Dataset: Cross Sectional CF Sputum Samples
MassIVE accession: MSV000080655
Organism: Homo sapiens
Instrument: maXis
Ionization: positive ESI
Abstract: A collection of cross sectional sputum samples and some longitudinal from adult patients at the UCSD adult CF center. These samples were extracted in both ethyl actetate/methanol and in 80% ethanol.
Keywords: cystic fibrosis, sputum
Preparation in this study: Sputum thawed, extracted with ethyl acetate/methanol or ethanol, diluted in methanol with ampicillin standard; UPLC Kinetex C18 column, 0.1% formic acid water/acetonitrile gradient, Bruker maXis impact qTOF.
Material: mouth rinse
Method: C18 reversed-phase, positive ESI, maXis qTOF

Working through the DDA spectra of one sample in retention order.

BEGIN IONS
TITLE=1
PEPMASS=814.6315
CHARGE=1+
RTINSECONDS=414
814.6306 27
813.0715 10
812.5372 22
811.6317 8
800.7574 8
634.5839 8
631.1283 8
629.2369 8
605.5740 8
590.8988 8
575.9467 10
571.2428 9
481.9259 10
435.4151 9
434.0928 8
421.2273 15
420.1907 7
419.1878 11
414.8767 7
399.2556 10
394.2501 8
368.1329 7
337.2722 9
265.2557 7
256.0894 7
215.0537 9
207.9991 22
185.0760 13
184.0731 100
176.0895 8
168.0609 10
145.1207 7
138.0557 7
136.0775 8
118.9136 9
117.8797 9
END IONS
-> [M+H]+ of PC 38:2, C46H88NO8P (rule-based lipid annotation). Only the total of carbons and double bonds is known.
Peak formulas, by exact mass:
814.6306: C46H89NO8P+ precursor
337.2722: C21H37O3+
207.9991: C5H7NO6P+
184.0731: C5H15NO4P+
138.0557: C7H8NO2+

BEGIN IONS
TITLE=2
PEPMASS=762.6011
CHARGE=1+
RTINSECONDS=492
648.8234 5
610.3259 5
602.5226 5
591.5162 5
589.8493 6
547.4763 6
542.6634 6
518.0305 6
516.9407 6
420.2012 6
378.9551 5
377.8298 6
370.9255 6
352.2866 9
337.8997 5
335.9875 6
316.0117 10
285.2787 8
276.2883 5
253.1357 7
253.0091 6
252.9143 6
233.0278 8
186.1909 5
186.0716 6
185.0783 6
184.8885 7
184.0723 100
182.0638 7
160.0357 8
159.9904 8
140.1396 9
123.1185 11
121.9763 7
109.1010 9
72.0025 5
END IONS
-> Fragments are those of a phosphatidylcholine. Mass fits PC 34:0, C42H84NO8P, as [M+H]+.
Peak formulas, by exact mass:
602.5226: C35H73NO4P+
352.2866: C21H38NO3+
285.2787: C18H37O2+
253.0091: C7H10O8P+
184.0723: C5H15NO4P+
109.1010: C8H13+

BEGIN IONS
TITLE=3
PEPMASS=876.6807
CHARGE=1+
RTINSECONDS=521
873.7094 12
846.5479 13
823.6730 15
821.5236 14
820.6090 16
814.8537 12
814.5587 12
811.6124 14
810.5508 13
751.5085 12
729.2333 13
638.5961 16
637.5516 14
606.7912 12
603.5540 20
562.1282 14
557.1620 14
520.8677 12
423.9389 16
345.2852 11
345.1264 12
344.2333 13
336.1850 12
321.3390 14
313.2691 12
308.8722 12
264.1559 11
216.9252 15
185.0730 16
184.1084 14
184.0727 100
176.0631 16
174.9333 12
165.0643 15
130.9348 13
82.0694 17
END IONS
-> ether phosphatidylcholine; PC O-44:6; C52H94NO7P; [M+H]+.
Peak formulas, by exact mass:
344.2333: C18H35NO3P+
184.1084: C6H19NO3P+
184.0727: C5H15NO4P+

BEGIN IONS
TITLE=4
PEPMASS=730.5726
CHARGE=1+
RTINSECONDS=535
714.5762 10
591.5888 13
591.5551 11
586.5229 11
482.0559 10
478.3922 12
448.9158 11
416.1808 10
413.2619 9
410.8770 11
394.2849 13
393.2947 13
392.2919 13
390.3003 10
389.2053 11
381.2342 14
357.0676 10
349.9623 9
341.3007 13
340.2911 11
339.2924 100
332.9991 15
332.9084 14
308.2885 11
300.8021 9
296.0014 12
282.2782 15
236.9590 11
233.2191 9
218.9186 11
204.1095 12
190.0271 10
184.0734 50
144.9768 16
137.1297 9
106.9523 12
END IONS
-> Best ion formula, uncertain: C41H81NO7P+. Likely class: Glycerophospholipids. (p = 0.89).
Peak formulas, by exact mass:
390.3003: C24H40NO3+
339.2924: C24H37N+•
282.2782: C18H36NO+
190.0271: C6H9NO4P+
184.0734: C5H15NO4P+
106.9523: CO4P+
